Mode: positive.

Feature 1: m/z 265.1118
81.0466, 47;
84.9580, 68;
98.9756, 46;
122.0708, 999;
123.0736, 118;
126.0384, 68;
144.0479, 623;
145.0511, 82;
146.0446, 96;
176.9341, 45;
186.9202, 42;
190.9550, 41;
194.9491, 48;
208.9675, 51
Main product ions: 144.0479 C6H10NOS+, 126.0384 C6H8NS+, 122.0708 C6H8N3+. The ion is C12H17N4OS+. Likely class: Diazines. Confidence 1.00. Eluted at 21 s.

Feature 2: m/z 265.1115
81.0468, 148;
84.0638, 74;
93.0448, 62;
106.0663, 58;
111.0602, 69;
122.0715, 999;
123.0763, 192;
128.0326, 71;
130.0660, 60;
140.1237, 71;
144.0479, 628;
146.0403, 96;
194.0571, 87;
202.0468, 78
Fragment formulas: 144.0479 C6H10NOS+, 130.0660 C9H8N+, 122.0715 C6H8N3+, 93.0448 C5H5N2+. The ion is C12H17N4OS+. Likely class: Diazines. Confidence 1.00. Eluted at 54 s.

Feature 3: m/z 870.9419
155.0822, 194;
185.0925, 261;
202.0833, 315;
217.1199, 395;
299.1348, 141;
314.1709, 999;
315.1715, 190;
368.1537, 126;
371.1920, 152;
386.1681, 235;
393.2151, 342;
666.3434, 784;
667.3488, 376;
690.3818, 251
Unknown. Eluted at 113 s.

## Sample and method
Organism or sample type: Mus musculus
Mass spectrometer: impact
Genotype: ApoE knockout
Material: feces
Title: ApoE-Knockout Mice Hypoxia Antibiotics
Keywords: Fecal, Mouse, Hypoxia
